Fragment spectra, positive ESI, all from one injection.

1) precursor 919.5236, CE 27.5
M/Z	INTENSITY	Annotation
69.0343	2	C4H5O+
73.0292	3	C3H5O2+
81.0342	3	C5H5O+
85.0290	4	C4H5O2+
91.0396	2	C3H7O3+
97.0289	4	C5H5O2+
347.0947	2	C12H20NaO10+
405.1368	5	C15H26NaO11+
497.3087	5	C25H46NaO8+
501.2311	9	C22H38NaO11+
659.3617	6	C31H56NaO13+
663.2833	10	C28H48NaO16+
757.4703	3	C38H70NaO13+ (loss of C6H10O5)
919.5237	100	C44H80NaO18+ (precursor)
ID: Likely formula C44H80O18 ([M+Na]+, ion C44H80NaO18+). Likely class: Saccharolipids.

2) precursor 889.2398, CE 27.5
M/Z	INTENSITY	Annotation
69.0343	12	C4H5O+
73.0292	14	C3H5O2+
85.0291	10	C4H5O2+
91.0548	6	C7H7+
97.0290	5	C5H5O2+
103.0394	5	C4H7O3+
115.0393	7	C5H7O3+
119.0495	15	C8H7O+
147.0441	100	C9H7O2+
149.0446	8	C5H9O5+
291.0866	5	C15H15O6+
303.0500	44	C15H11O7+
309.0970	12	C15H17O7+
ID: The ion is C41H45O22+. Likely class: Flavonoids.

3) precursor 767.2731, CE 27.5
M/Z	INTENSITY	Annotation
232.0707	9
233.0787	5	C11H14NaO4+
395.1314	100	C17H24NaO9+
ID: The ion is C34H48NaO18+. Likely class: Organooxygen compounds.

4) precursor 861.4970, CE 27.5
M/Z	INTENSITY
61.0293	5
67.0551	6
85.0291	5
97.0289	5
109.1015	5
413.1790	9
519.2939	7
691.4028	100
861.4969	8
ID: No annotation.

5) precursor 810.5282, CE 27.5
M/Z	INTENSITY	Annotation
60.0817	6	C3H10N+
86.0971	29	C5H12N+
104.1075	4	C5H14NO+
125.0002	21	C2H6O4P+
184.0736	100	C5H15NO4P+
810.5308	6	C44H77NO10P+ (precursor)
ID: The ion is C44H77NO10P+. Likely class: Glycerophospholipids.
Chance of each structure: CCCCCC=CCC1C=CC(=O)C1=CC1OC1CCCC(=O)OC(COC(=O)CCCCCCCCCCCCCCC)COP(=O)(O)OCC[N+](C)(C)C as [M]+, p=0.09; CCC=CCC=CC=CC(O)CCCCCCCC(=O)OCC(COP(=O)(O)OCC[N+](C)(C)C)OC(=O)CCCCCCCCc1oc(CCC)c(C)c1C as [M+H]+, p=0.05; CCC=CCC=CC=CC(O)CCCCCCCC(=O)OC(COC(=O)CCCCCCCCc1oc(CCC)c(C)c1C)COP(=O)(O)OCC[N+](C)(C)C as [M+H]+, p=0.04; CCC=CCC(O)C=CC=CCCCCCCCC(=O)OCC(COP(=O)(O)OCC[N+](C)(C)C)OC(=O)CCCCCCCCc1oc(CCC)c(C)c1C as [M+H]+, p=0.03; none of these, p=0.79

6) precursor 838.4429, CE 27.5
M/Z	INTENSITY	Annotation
67.0551	33	C5H7+
79.0550	24	C6H7+
81.0342	36	C5H5O+
81.0706	42	C6H9+
85.0291	20	C4H5O2+
91.0548	24	C7H7+
93.0705	30	C7H9+
193.1224	27	C12H17O2+
211.1330	31	C12H19O3+
267.1592	27	C15H23O4+
269.1749	51	C15H25O4+
285.1698	28	C15H25O5+
461.2901	73	C27H41O6+
479.3008	100	C27H43O7+
ID: Likely formula C39H64O18 ([M+NH4]+, ion C39H68NO18+).

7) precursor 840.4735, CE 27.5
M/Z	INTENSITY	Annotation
67.0551	13	C5H7+
81.0706	16	C6H9+
85.0290	21	C4H5O2+
93.0703	12	C7H9+
95.0861	100	C7H11+
107.0860	14	C8H11+
109.0288	13	C6H5O2+
109.1015	12	C8H13+
119.0857	12	C9H11+
127.0392	26	C6H7O3+
187.0601	30	C8H11O5+
205.0708	94	C8H13O6+
407.3308	94	C29H43O+
425.3416	24	C29H45O2+
ID: Likely formula C43H66O15 ([M+NH4]+, ion C43H70NO15+).

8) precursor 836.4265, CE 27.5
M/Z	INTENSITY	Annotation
67.0551	20	C5H7+
79.0549	18	C6H7+
81.0342	38	C5H5O+
81.0706	26	C6H9+
83.0862	14	C6H11+
85.0291	14	C4H5O2+
91.0548	15	C7H7+
93.0704	19	C7H9+
193.1222	14	C12H17O2+
267.1592	49	C15H23O4+
269.1751	14	C15H25O4+
283.1539	19	C15H23O5+
459.2754	31	C27H39O6+
477.2850	100	C27H41O7+
ID: Likely formula C39H62O18 ([M+NH4]+, ion C39H66NO18+).

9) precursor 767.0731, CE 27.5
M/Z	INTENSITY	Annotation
69.0343	5	C4H5O+
81.0342	5	C5H5O+
85.0291	5
109.0288	8	C6H5O2+
229.0134	4
231.0289	11	C12H7O5+
247.0238	5	C12H7O6+
257.0082	10
259.0238	19	C13H7O6+
275.0187	10	C13H7O7+
277.0344	60	C13H9O7+
285.0031	9
303.0135	100
ID: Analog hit: Pedunculagin | O=CC1OC(=O)c2cc(O)c(O)c(O)c2-c2c(cc(O)c(O)c2O)C(=O)OC1C1OC(=O)c2cc(O)c(O)c(O)c2-c2c(cc(O)c(O)c2O)C(=O)OCC1O | [M+H]+ | delta -18.0106 | -H2O. Ion formula C34H23O21+. Likely change: water lost: an anhydro form, or an in-source dehydration ion of the same compound. The scaffold is a hypothesis.

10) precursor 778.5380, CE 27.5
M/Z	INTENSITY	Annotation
60.0817	6	C3H10N+
86.0971	30	C5H12N+
125.0001	21	C2H6O4P+
184.0735	100	C5H15NO4P+
ID: phosphatidylcholine; PC 36:6; C44H76NO8P; [M+H]+. Only the total of carbons and double bonds is known.

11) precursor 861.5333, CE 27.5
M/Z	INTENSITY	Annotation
61.0292	4	C2H5O2+
67.0551	5	C5H7+
73.0291	3	C3H5O2+
79.0549	4	C6H7+
81.0706	5	C6H9+
85.0291	5	C4H5O2+
91.0395	3	C3H7O3+
93.0704	4	C7H9+
95.0860	4	C7H11+
97.0291	5	C5H5O2+
365.2310	3	C19H34NaO5+
519.2925	6	C27H44NaO8+
583.3085	4	C28H48NaO11+
861.5323	100	C46H78NaO13+ (precursor)
ID: Likely formula C46H78O13 ([M+Na]+, ion C46H78NaO13+).

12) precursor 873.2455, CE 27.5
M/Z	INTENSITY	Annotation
69.0344	8	C4H5O+
71.0500	8	C4H7O+
73.0292	8	C3H5O2+
85.0291	12	C4H5O2+
91.0549	5	C7H7+
119.0495	13	C8H7O+
147.0442	100	C9H7O2+
287.0552	33	C15H11O6+
291.0865	5	C15H15O6+
309.0970	17	C15H17O7+
ID: The ion is C41H45O21+. Likely class: Flavonoids.

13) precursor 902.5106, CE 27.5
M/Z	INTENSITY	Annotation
67.0551	34	C5H7+
79.0549	30	C6H7+
81.0706	35	C6H9+
93.0704	42	C7H9+
95.0860	39	C7H11+
107.0859	26	C8H11+
121.1015	18	C9H13+
135.1169	37	C10H15+
145.1012	21	C11H13+
163.1118	45	C11H15O+
227.1278	44	C12H19O4+
283.1540	58	C15H23O5+
335.2579	99	C21H35O3+
543.3682	100	C33H51O6+
ID: Likely formula C45H72O17 ([M+NH4]+, ion C45H76NO17+).

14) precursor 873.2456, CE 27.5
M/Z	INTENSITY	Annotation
69.0343	5	C4H5O+
71.0500	8	C4H7O+
85.0291	12	C4H5O2+
91.0548	6	C7H7+
119.0495	16	C8H7O+
147.0442	100	C9H7O2+
287.0551	45	C15H11O6+
309.0970	9	C15H17O7+
ID: [M+H]+ of C41H44O21: camellikaempferoside A, CC1OC(OCC2OC(Oc3c(-c4ccc(O)cc4)oc4cc(O)cc(O)c4c3=O)C(OC(=O)C=Cc3ccc(O)cc3)C(OC3OCC(O)C(O)C3O)C2O)C(O)C(O)C1O, or an isomer much like it. Likely class: Flavonoids.
Chance of each structure for C41H44O21 [M+H]+: camellikaempferoside A, CC1OC(OCC2OC(Oc3c(-c4ccc(O)cc4)oc4cc(O)cc(O)c4c3=O)C(OC(=O)C=Cc3ccc(O)cc3)C(OC3OCC(O)C(O)C3O)C2O)C(O)C(O)C1O, p=0.11; CC1OC(Oc2cc(O)c3c(=O)c(OC4OCC(O)C(O)C4OC4OC(COC(=O)C=Cc5ccc(O)cc5)C(O)C(O)C4O)c(-c4ccc(O)cc4)oc3c2)C(O)C(O)C1O, p=0.09; CC1OC(OC2C(Oc3c(-c4ccc(O)cc4)oc4cc(OC5OC(CO)C(O)C5O)cc(O)c4c3=O)OC(CO)C(O)C2OC(=O)C=Cc2ccc(O)cc2)C(O)C(O)C1O (in silico), p=0.07; none of these, p=0.73

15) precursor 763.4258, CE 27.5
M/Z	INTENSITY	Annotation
61.0293	8	C2H5O2+
81.0706	8	C6H9+
85.0291	15	C4H5O2+
95.0860	12	C7H11+
97.0290	8	C5H5O2+
105.0703	9	C8H9+
119.0858	9	C9H11+
133.0649	9	C9H9O+
175.1120	10	C12H15O+
203.1433	28	C14H19O+
217.1589	15	C15H21O+
407.3301	13
425.3410	11	C29H45O2+
763.4258	100	C41H63O13+ (precursor)
ID: The ion is C41H63O13+.

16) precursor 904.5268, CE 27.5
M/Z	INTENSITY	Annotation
67.0550	35	C5H7+
79.0549	28	C6H7+
81.0342	32	C5H5O+
81.0706	37	C6H9+
85.0290	20	C4H5O2+
91.0548	24	C7H7+
93.0704	30	C7H9+
95.0861	26	C7H11+
105.0703	17	C8H9+
193.1224	23	C12H17O2+
211.1329	30	C12H19O3+
285.1696	42	C15H25O5+
335.2579	61	C21H35O3+
545.3836	100	C33H53O6+
ID: Likely formula C45H74O17 ([M+NH4]+, ion C45H78NO17+).

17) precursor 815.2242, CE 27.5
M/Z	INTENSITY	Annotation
69.0343	14	C4H5O+
83.0499	8	C5H7O+
85.0291	9	C4H5O2+
111.0444	7	C6H7O2+
129.0548	13	C6H9O3+
189.0759	9	C8H13O5+
303.0500	100	C15H11O7+
ID: The ion is C35H43O22+.

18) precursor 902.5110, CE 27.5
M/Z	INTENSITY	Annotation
67.0551	44	C5H7+
79.0549	37	C6H7+
81.0706	51	C6H9+
91.0548	25	C7H7+
93.0705	48	C7H9+
95.0861	34	C7H11+
107.0860	30	C8H11+
121.1015	23	C9H13+
135.1169	20	C10H15+
145.1012	20	C11H13+
163.1119	20	C11H15O+
283.1541	92	C15H23O5+
335.2581	87	C21H35O3+
543.3684	100	C33H51O6+
ID: Likely formula C45H72O17 ([M+NH4]+, ion C45H76NO17+).

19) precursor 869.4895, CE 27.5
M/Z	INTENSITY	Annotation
67.0551	56	C5H7+
79.0550	47	C6H7+
81.0342	72	C5H5O+
81.0706	54	C6H9+
91.0549	38	C7H7+
93.0705	49	C7H9+
95.0862	37	C7H11+
105.0703	29	C8H9+
107.0860	26	C8H11+
193.1225	31	C12H17O2+
211.1329	36	C12H19O3+
335.2584	62	C21H35O3+
545.3842	100	C33H53O6+
689.4254	29	C39H61O10+ (loss of C6H12O6)
ID: The ion is C45H73O16+.

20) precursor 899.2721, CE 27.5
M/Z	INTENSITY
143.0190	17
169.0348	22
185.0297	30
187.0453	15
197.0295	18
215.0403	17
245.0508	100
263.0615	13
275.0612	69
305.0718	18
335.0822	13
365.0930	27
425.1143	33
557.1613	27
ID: No annotation.

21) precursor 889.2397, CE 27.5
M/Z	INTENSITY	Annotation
69.0343	10	C4H5O+
71.0499	6	C4H7O+
73.0292	11	C3H5O2+
85.0291	11	C4H5O2+
97.0289	4	C5H5O2+
115.0393	5	C5H7O3+
119.0495	13	C8H7O+
147.0441	100	C9H7O2+
149.0445	5	C5H9O5+
291.0863	5	C15H15O6+
303.0499	28	C15H11O7+
309.0968	19	C15H17O7+
ID: The ion is C41H45O22+. Likely class: Flavonoids.

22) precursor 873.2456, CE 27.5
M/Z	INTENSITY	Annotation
69.0344	7
71.0500	8
73.0293	8
85.0292	12
91.0549	5
119.0496	13	C8H7O+
147.0443	100	C9H7O2+
287.0553	31	C15H11O6+
291.0865	5	C15H15O6+
309.0972	18	C15H17O7+
ID: [M+H]+ of C41H44O21. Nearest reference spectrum camellikaempferoside A, CC1OC(OCC2OC(Oc3c(-c4ccc(O)cc4)oc4cc(O)cc(O)c4c3=O)C(OC(=O)C=Cc3ccc(O)cc3)C(OC3OCC(O)C(O)C3O)C2O)C(O)C(O)C1O; the fit is partial, so an isomer is as likely. Compound class: Phenylpropanoids and polyketides > Flavonoids. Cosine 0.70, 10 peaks.

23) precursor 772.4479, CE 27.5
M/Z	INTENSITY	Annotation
55.0551	42	C4H7+
67.0551	57	C5H7+
79.0550	52	C6H7+
81.0342	56	C5H5O+
81.0706	61	C6H9+
91.0548	53	C7H7+
93.0705	50	C7H9+
105.0703	42	C8H9+
211.1329	42	C12H19O3+
285.1698	42	C15H25O5+
291.1954	100	C18H27O3+
365.2325	46	C21H33O5+
557.3474	55
575.3580	67	C33H51O8+ (loss of C6H15NO6)
ID: Likely formula C39H62O14 ([M+NH4]+, ion C39H66NO14+).

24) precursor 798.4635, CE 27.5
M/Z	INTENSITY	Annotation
61.0293	19	C2H5O2+
81.0706	12	C6H9+
85.0291	35	C4H5O2+
91.0396	28	C3H7O3+
95.0134	14	C5H3O2+
95.0861	99	C7H11+
97.0290	19	C5H5O2+
127.0393	18	C6H7O3+
141.0184	53	C6H5O4+
145.0497	19	C6H9O4+
159.0290	15	C6H7O5+
163.0603	59	C6H11O5+
407.3312	100	C29H43O+
425.3416	35	C29H45O2+
ID: Likely formula C41H64O14 ([M+NH4]+, ion C41H68NO14+).

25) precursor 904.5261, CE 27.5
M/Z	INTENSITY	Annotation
67.0550	37	C5H7+
79.0549	30	C6H7+
81.0341	41	C5H5O+
81.0705	41	C6H9+
85.0290	27	C4H5O2+
91.0548	28	C7H7+
93.0704	31	C7H9+
95.0860	25	C7H11+
105.0703	20	C8H9+
193.1223	32	C12H17O2+
211.1328	54	C12H19O3+
285.1695	67	C15H25O5+
335.2578	59	C21H35O3+
545.3834	100	C33H53O6+
ID: Likely formula C45H74O17 ([M+NH4]+, ion C45H78NO17+).

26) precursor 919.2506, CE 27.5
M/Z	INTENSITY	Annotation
69.0343	6	C4H5O+
71.0499	7	C4H7O+
85.0291	15	C4H5O2+
91.0548	5	C7H7+
119.0495	15	C8H7O+
147.0441	100	C9H7O2+
291.0862	4	C15H15O6+
303.0499	37	C15H11O7+
309.0968	12	C15H17O7+
ID: The ion is C42H47O23+.

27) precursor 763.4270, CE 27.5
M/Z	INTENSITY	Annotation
85.0292	33	C4H5O2+
95.0862	25	C7H11+
105.0704	26	C8H9+
107.0861	21	C8H11+
119.0859	65	C9H11+
133.1014	32	C10H13+
141.0184	27	C6H5O4+
175.1483	30	C13H19+
189.1641	20	C14H21+
203.1434	69	C14H19O+
217.1590	85	C15H21O+
407.3311	100	C29H43O+
425.3416	78	C29H45O2+
763.4250	29	C41H63O13+ (precursor)
ID: The ion is C41H63O13+.

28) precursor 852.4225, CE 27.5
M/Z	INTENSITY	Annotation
79.0549	10	C6H7+
81.0342	25	C5H5O+
81.0706	13	C6H9+
83.0862	12	C6H11+
85.0291	15	C4H5O2+
91.0548	12	C7H7+
93.0704	11	C7H9+
95.0497	10	C6H7O+
193.1225	17	C12H17O2+
211.1330	25	C12H19O3+
283.1540	31	C15H23O5+
285.1696	23	C15H25O5+
475.2693	17	C27H39O7+
493.2797	100	C27H41O8+
ID: Likely formula C39H62O19 ([M+NH4]+, ion C39H66NO19+).

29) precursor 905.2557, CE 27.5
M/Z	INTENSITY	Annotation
69.0343	7	C4H5O+
71.0500	4	C4H7O+
73.0292	9	C3H5O2+
85.0291	15	C4H5O2+
97.0289	5	C5H5O2+
129.0548	4	C6H9O3+
149.0445	4	C5H9O5+
303.0499	100	C15H11O7+
ID: The ion is C38H49O25+.

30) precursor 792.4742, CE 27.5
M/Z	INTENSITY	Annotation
67.0551	100	C5H7+
79.0550	59	C6H7+
81.0342	82	C5H5O+
81.0706	95	C6H9+
83.0862	45	C6H11+
91.0549	64	C7H7+
93.0705	56	C7H9+
105.0703	51	C8H9+
193.1225	57	C12H17O2+
211.1331	58	C12H19O3+
285.1698	68	C15H25O5+
439.2692	73	C24H39O7+
479.3007	85	C27H43O7+
559.3636	62
ID: Likely formula C39H66O15 ([M+NH4]+, ion C39H70NO15+).

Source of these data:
Study organism: Camellia sinensis
Mass spectrometer: Q Exactive
Study: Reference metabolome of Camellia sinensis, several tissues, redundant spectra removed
